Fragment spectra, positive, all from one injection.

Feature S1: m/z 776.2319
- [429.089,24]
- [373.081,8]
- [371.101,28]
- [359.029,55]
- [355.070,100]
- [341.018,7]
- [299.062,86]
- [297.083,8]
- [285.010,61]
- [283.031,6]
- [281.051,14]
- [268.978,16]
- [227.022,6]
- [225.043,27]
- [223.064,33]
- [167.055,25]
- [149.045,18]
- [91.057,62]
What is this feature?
Unassigned. tR 771 s.

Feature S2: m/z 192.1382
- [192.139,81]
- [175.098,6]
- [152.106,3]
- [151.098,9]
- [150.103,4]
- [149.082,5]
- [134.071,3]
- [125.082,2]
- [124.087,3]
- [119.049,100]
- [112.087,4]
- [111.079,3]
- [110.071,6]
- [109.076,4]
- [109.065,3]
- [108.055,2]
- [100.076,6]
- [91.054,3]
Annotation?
Composition C12H18NO+; not identified further. Likely class: Benzene and substituted derivatives. Confidence 1.00. tR 760 s.
Peaks:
100.076: C5H10NO+ (C7H8 lost)
119.049: C8H7O+ (C4H11N lost)
192.139: C12H18NO+ precursor

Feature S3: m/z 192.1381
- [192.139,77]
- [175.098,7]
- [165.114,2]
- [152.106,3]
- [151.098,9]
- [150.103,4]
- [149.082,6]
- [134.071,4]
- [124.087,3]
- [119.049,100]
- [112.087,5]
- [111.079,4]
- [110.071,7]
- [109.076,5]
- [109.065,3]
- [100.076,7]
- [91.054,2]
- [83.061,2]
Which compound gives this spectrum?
Composition C12H18NO+; not identified further. Likely class: Benzene and substituted derivatives. Confidence 1.00. tR 772 s.
Peaks:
100.076: C5H10NO+ (C7H8 lost)
119.049: C8H7O+ (C4H11N lost)
192.139: C12H18NO+ precursor

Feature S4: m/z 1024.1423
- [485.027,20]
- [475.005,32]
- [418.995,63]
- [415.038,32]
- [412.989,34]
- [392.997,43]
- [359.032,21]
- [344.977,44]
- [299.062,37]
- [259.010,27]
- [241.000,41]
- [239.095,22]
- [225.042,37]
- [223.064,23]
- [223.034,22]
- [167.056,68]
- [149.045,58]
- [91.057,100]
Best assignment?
No confident match or formula. tR 759 s.

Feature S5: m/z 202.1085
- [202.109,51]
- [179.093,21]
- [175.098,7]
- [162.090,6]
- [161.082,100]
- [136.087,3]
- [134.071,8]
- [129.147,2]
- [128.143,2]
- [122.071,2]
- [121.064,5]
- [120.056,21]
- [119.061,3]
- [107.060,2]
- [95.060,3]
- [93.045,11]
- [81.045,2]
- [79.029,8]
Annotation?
Composition C10H12N5+; not identified further. Confidence 0.99. tR 773 s.
Peaks:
79.029: C4H3N2+
93.045: C5H5N2+
120.056: C6H6N3+ (C4H6N2 lost)
134.071: C7H8N3+ (C3H4N2 lost)
161.082: C8H9N4+ (C2H3N lost)
175.098: C9H11N4+ (HCN lost)
202.109: C10H12N5+ precursor

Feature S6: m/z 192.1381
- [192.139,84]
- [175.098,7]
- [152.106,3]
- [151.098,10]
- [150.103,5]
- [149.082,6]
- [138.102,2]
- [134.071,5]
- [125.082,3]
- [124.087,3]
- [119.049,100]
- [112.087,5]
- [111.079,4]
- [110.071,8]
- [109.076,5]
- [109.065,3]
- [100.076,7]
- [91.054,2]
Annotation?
Composition C12H18NO+; not identified further. Likely class: Benzene and substituted derivatives. Confidence 1.00. tR 766 s.
Peaks:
100.076: C5H10NO+ (C7H8 lost)
119.049: C8H7O+ (C4H11N lost)
192.139: C12H18NO+ precursor

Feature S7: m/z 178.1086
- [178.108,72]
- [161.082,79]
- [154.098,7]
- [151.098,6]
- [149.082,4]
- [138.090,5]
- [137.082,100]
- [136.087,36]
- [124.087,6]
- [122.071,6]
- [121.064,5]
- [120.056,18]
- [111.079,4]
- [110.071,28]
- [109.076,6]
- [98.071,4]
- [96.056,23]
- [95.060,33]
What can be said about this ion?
Composition C8H12N5+; not identified further. Confidence 1.00. tR 771 s.
Peaks:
95.060: C5H7N2+ (C3H5N3 lost)
96.056: C4H6N3+ (C4H6N2 lost)
109.076: C6H9N2+ (C2H3N3 lost)
110.071: C5H8N3+ (C3H4N2 lost)
120.056: C6H6N3+ (C2H6N2 lost)
122.071: C6H8N3+ (C2H4N2 lost)
124.087: C6H10N3+ (C2H2N2 lost)
136.087: C7H10N3+ (CH2N2 lost)
137.082: C6H9N4+ (C2H3N lost)
149.082: C7H9N4+ (CH3N lost)
151.098: C7H11N4+ (HCN lost)
161.082: C8H9N4+ (NH3 lost)
178.108: C8H12N5+ precursor

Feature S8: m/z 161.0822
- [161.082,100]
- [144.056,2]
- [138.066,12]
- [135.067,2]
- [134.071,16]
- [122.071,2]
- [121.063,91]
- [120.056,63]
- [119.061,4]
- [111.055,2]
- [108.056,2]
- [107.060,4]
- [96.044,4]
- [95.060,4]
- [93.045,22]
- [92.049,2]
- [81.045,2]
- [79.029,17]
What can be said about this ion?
Composition C8H9N4+; not identified further. Confidence 1.00. tR 761 s.
Peaks:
79.029: C4H3N2+ (C4H6N2 lost)
93.045: C5H5N2+ (C3H4N2 lost)
107.060: C6H7N2+ (C2H2N2 lost)
119.061: C7H7N2+ (CH2N2 lost)
120.056: C6H6N3+ (C2H3N lost)
121.063: C6H7N3+•
134.071: C7H8N3+ (HCN lost)
161.082: C8H9N4+ precursor

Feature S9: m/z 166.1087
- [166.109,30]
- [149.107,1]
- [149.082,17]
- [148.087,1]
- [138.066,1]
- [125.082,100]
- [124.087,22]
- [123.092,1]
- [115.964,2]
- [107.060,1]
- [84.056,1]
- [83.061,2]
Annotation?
Composition C7H12N5+; not identified further. Confidence 1.00. tR 764 s.
Peaks:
124.087: C6H10N3+ (CH2N2 lost)
125.082: C5H9N4+ (C2H3N lost)
149.082: C7H9N4+ (NH3 lost)
166.109: C7H12N5+ precursor

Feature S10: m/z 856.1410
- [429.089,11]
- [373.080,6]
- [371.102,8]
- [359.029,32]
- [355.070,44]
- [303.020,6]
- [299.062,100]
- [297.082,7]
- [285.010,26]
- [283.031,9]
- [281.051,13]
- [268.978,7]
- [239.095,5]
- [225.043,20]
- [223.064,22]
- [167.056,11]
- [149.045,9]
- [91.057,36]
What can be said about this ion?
No confident match or formula. tR 775 s.

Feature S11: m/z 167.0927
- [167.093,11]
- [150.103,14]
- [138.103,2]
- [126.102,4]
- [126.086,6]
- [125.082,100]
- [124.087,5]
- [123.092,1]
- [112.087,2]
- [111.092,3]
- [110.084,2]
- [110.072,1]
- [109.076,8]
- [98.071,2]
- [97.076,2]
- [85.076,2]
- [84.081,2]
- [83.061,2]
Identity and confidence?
C7H11N4O+; most likely C7H10N4O as [M+H]+. No structure assigned. Likely class: Organonitrogen compounds. Confidence 0.94. tR 767 s.
Peaks:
109.076: C6H9N2+ (CH2N2O lost)
124.087: C6H10N3+ (HNCO lost)
125.082: C5H9N4+ (C2H2O lost)
167.093: C7H11N4O+ precursor
Ranked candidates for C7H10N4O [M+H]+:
0.06 CC(=O)Nc1nc(C)nc(C)n1 (in silico)
0.05 CC(=O)Nc1nnc(C)c(C)n1 (in silico)
0.04 N-[6-(methylamino)pyrimidin-4-yl]acetamide, CNc1cc(NC(C)=O)ncn1
0.85 other

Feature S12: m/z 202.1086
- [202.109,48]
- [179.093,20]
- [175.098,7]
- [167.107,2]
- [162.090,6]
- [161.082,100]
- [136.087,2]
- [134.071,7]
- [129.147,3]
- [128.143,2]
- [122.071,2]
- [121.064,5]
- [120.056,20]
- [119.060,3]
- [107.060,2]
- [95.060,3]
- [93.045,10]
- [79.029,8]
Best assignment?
Composition C10H12N5+; not identified further. Confidence 0.99. tR 760 s.
Peaks:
79.029: C4H3N2+
93.045: C5H5N2+
120.056: C6H6N3+ (C4H6N2 lost)
134.071: C7H8N3+ (C3H4N2 lost)
161.082: C8H9N4+ (C2H3N lost)
175.098: C9H11N4+ (HCN lost)
202.109: C10H12N5+ precursor

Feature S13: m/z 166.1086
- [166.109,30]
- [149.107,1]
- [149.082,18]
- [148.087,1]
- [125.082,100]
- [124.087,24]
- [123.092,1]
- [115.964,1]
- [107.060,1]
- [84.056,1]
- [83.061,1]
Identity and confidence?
Composition C7H12N5+; not identified further. Confidence 1.00. tR 770 s.
Peaks:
124.087: C6H10N3+ (CH2N2 lost)
125.082: C5H9N4+ (C2H3N lost)
149.082: C7H9N4+ (NH3 lost)
166.109: C7H12N5+ precursor

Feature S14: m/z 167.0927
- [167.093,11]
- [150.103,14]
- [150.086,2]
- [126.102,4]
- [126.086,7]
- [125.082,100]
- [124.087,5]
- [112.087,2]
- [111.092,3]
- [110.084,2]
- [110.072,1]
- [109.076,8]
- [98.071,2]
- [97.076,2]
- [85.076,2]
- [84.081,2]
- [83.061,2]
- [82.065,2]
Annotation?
C7H11N4O+; most likely C7H10N4O as [M+H]+. No structure assigned. Likely class: Organonitrogen compounds. Confidence 0.94. tR 762 s.
Peaks:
109.076: C6H9N2+ (CH2N2O lost)
124.087: C6H10N3+ (HNCO lost)
125.082: C5H9N4+ (C2H2O lost)
167.093: C7H11N4O+ precursor
Ranked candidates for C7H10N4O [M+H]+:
0.06 CC(=O)Nc1nc(C)nc(C)n1 (in silico)
0.05 CC(=O)Nc1nnc(C)c(C)n1 (in silico)
0.04 N-[6-(methylamino)pyrimidin-4-yl]acetamide, CNc1cc(NC(C)=O)ncn1
0.85 other

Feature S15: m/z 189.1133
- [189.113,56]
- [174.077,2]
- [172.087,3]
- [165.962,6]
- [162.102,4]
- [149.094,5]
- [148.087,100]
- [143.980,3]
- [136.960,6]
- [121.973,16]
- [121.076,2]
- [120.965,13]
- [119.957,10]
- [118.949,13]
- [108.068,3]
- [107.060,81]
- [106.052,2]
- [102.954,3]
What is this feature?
Composition C10H13N4+; not identified further. Confidence 1.00. tR 770 s.
Peaks:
107.060: C6H7N2+ (C4H6N2 lost)
148.087: C8H10N3+ (C2H3N lost)
189.113: C10H13N4+ precursor

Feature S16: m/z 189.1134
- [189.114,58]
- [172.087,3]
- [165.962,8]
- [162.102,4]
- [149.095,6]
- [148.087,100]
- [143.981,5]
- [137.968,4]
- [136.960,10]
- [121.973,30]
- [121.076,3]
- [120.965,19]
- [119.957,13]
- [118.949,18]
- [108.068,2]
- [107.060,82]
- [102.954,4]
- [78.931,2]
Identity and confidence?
Composition C10H13N4+; not identified further. Confidence 1.00. tR 762 s.
Peaks:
107.060: C6H7N2+ (C4H6N2 lost)
148.087: C8H10N3+ (C2H3N lost)
189.114: C10H13N4+ precursor

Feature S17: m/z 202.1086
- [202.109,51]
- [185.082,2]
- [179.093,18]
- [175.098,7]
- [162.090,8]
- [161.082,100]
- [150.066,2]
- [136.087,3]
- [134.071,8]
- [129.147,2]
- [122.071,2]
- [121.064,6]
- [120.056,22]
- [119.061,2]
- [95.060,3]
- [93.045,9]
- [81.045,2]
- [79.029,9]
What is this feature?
Composition C10H12N5+; not identified further. Confidence 0.99. tR 767 s.
Peaks:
79.029: C4H3N2+
93.045: C5H5N2+
120.056: C6H6N3+ (C4H6N2 lost)
134.071: C7H8N3+ (C3H4N2 lost)
161.082: C8H9N4+ (C2H3N lost)
175.098: C9H11N4+ (HCN lost)
202.109: C10H12N5+ precursor

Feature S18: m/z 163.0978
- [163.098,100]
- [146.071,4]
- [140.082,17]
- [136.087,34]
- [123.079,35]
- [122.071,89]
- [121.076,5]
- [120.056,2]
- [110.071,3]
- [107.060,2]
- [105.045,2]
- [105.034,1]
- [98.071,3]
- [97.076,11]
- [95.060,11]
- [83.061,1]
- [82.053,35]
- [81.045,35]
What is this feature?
Composition C8H11N4+; not identified further. Confidence 1.00. tR 775 s.
Peaks:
81.045: C4H5N2+ (C4H6N2 lost)
95.060: C5H7N2+ (C3H4N2 lost)
97.076: C5H9N2+ (C3H2N2 lost)
121.076: C7H9N2+ (CH2N2 lost)
122.071: C6H8N3+ (C2H3N lost)
123.079: C6H9N3+•
136.087: C7H10N3+ (HCN lost)
146.071: C8H8N3+ (NH3 lost)
163.098: C8H11N4+ precursor

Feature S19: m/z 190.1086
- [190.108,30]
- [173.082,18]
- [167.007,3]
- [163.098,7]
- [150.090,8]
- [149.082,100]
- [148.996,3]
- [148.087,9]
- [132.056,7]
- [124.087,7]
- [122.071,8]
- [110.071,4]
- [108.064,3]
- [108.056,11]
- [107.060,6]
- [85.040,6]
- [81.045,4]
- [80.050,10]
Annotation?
Composition C9H12N5+; not identified further. Confidence 0.99. tR 777 s.
Peaks:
80.050: C5H6N+
107.060: C6H7N2+ (C3H5N3 lost)
108.056: C5H6N3+ (C4H6N2 lost)
110.071: C5H8N3+ (C4H4N2 lost)
122.071: C6H8N3+ (C3H4N2 lost)
124.087: C6H10N3+ (C3H2N2 lost)
132.056: C7H6N3+ (C2H6N2 lost)
148.087: C8H10N3+ (CH2N2 lost)
149.082: C7H9N4+ (C2H3N lost)
163.098: C8H11N4+ (HCN lost)
173.082: C9H9N4+ (NH3 lost)
190.108: C9H12N5+ precursor

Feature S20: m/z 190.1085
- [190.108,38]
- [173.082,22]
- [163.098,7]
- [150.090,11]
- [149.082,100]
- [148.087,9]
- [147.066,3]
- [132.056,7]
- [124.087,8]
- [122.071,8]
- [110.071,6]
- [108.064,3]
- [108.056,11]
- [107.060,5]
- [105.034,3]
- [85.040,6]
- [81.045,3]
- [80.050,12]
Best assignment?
Composition C9H12N5+; not identified further. Confidence 0.99. tR 769 s.
Peaks:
80.050: C5H6N+
107.060: C6H7N2+ (C3H5N3 lost)
108.056: C5H6N3+ (C4H6N2 lost)
110.071: C5H8N3+ (C4H4N2 lost)
122.071: C6H8N3+ (C3H4N2 lost)
124.087: C6H10N3+ (C3H2N2 lost)
132.056: C7H6N3+ (C2H6N2 lost)
148.087: C8H10N3+ (CH2N2 lost)
149.082: C7H9N4+ (C2H3N lost)
150.090: C7H10N4+•
163.098: C8H11N4+ (HCN lost)
173.082: C9H9N4+ (NH3 lost)
190.108: C9H12N5+ precursor

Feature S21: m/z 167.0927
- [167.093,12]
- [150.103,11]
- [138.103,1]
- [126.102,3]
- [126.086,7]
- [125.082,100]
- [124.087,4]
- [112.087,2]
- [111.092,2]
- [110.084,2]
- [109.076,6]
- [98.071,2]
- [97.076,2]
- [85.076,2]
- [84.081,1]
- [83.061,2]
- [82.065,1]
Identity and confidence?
C7H11N4O+; most likely C7H10N4O as [M+H]+. No structure assigned. Likely class: Organonitrogen compounds. Confidence 0.95. tR 774 s.
Peaks:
109.076: C6H9N2+ (CH2N2O lost)
124.087: C6H10N3+ (HNCO lost)
125.082: C5H9N4+ (C2H2O lost)
167.093: C7H11N4O+ precursor
Ranked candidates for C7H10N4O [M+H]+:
0.06 CC(=O)Nc1nc(C)nc(C)n1 (in silico)
0.05 CC(=O)Nc1nnc(C)c(C)n1 (in silico)
0.04 N-[6-(methylamino)pyrimidin-4-yl]acetamide, CNc1cc(NC(C)=O)ncn1
0.85 other

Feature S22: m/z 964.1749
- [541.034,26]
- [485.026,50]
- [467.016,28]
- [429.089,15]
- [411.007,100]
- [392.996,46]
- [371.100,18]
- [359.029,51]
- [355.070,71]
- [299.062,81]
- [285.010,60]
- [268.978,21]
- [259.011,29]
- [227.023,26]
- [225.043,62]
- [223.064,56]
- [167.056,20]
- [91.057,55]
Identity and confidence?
Unknown. tR 773 s.

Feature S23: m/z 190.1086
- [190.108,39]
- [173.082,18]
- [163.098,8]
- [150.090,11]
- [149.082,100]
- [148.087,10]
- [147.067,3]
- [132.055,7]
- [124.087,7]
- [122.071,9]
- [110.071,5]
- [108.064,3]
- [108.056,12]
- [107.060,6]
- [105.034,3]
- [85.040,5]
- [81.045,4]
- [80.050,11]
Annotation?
Composition C9H12N5+; not identified further. Confidence 0.99. tR 763 s.
Peaks:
80.050: C5H6N+
81.045: C4H5N2+
107.060: C6H7N2+ (C3H5N3 lost)
108.056: C5H6N3+ (C4H6N2 lost)
110.071: C5H8N3+ (C4H4N2 lost)
122.071: C6H8N3+ (C3H4N2 lost)
124.087: C6H10N3+ (C3H2N2 lost)
132.055: C7H6N3+ (C2H6N2 lost)
148.087: C8H10N3+ (CH2N2 lost)
149.082: C7H9N4+ (C2H3N lost)
150.090: C7H10N4+•
163.098: C8H11N4+ (HCN lost)
173.082: C9H9N4+ (NH3 lost)
190.108: C9H12N5+ precursor

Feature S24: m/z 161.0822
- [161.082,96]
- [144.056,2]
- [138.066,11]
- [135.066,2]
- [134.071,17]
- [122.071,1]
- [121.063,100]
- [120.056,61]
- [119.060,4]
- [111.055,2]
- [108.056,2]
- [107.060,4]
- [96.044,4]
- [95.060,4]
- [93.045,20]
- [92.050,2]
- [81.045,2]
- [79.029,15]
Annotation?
Composition C8H9N4+; not identified further. Confidence 1.00. tR 767 s.
Peaks:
79.029: C4H3N2+ (C4H6N2 lost)
93.045: C5H5N2+ (C3H4N2 lost)
95.060: C5H7N2+ (C3H2N2 lost)
107.060: C6H7N2+ (C2H2N2 lost)
120.056: C6H6N3+ (C2H3N lost)
121.063: C6H7N3+•
134.071: C7H8N3+ (HCN lost)
161.082: C8H9N4+ precursor

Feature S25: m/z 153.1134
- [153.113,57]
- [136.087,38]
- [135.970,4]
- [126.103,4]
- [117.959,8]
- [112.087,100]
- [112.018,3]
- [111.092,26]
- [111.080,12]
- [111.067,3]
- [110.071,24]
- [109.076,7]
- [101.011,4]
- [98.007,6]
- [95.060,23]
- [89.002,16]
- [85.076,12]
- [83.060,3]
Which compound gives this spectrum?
Composition C7H13N4+; not identified further. Confidence 1.00. tR 773 s.
Peaks:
85.076: C4H9N2+ (C3H4N2 lost)
95.060: C5H7N2+ (C2H6N2 lost)
109.076: C6H9N2+ (CH4N2 lost)
110.071: C5H8N3+ (C2H5N lost)
111.092: C6H11N2+ (CH2N2 lost)
112.087: C5H10N3+ (C2H3N lost)
136.087: C7H10N3+ (NH3 lost)
153.113: C7H13N4+ precursor

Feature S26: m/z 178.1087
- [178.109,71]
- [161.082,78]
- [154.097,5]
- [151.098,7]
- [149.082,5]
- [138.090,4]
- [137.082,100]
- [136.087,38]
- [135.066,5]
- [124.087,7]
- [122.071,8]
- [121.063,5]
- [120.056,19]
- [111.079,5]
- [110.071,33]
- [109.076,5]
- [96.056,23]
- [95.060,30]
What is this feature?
Composition C8H12N5+; not identified further. Confidence 1.00. tR 765 s.
Peaks:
95.060: C5H7N2+ (C3H5N3 lost)
96.056: C4H6N3+ (C4H6N2 lost)
109.076: C6H9N2+ (C2H3N3 lost)
110.071: C5H8N3+ (C3H4N2 lost)
120.056: C6H6N3+ (C2H6N2 lost)
122.071: C6H8N3+ (C2H4N2 lost)
124.087: C6H10N3+ (C2H2N2 lost)
135.066: C6H7N4+ (C2H5N lost)
136.087: C7H10N3+ (CH2N2 lost)
137.082: C6H9N4+ (C2H3N lost)
149.082: C7H9N4+ (CH3N lost)
151.098: C7H11N4+ (HCN lost)
161.082: C8H9N4+ (NH3 lost)
178.109: C8H12N5+ precursor

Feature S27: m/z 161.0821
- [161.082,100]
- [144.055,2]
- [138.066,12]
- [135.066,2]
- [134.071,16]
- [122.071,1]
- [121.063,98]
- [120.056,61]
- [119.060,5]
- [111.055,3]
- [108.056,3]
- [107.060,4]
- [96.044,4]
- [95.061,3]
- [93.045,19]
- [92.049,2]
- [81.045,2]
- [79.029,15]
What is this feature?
Composition C8H9N4+; not identified further. Confidence 1.00. tR 774 s.
Peaks:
79.029: C4H3N2+ (C4H6N2 lost)
93.045: C5H5N2+ (C3H4N2 lost)
119.060: C7H7N2+ (CH2N2 lost)
120.056: C6H6N3+ (C2H3N lost)
121.063: C6H7N3+•
134.071: C7H8N3+ (HCN lost)
161.082: C8H9N4+ precursor

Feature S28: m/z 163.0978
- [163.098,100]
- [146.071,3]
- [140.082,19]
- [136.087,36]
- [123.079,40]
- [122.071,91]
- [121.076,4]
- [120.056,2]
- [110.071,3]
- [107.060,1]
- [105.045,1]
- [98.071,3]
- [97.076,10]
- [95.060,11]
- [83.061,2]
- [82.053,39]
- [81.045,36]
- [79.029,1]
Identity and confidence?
Composition C8H11N4+; not identified further. Confidence 1.00. tR 769 s.
Peaks:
81.045: C4H5N2+ (C4H6N2 lost)
95.060: C5H7N2+ (C3H4N2 lost)
97.076: C5H9N2+ (C3H2N2 lost)
121.076: C7H9N2+ (CH2N2 lost)
122.071: C6H8N3+ (C2H3N lost)
123.079: C6H9N3+•
136.087: C7H10N3+ (HCN lost)
163.098: C8H11N4+ precursor

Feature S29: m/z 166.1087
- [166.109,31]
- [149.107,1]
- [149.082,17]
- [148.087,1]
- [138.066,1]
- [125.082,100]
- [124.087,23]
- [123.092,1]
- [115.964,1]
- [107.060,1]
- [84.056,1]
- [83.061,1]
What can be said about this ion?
Composition C7H12N5+; not identified further. Confidence 1.00. tR 776 s.
Peaks:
124.087: C6H10N3+ (CH2N2 lost)
125.082: C5H9N4+ (C2H3N lost)
149.082: C7H9N4+ (NH3 lost)
166.109: C7H12N5+ precursor

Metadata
Source given for the study: environmental samples
Instrument: Q Exactive
Study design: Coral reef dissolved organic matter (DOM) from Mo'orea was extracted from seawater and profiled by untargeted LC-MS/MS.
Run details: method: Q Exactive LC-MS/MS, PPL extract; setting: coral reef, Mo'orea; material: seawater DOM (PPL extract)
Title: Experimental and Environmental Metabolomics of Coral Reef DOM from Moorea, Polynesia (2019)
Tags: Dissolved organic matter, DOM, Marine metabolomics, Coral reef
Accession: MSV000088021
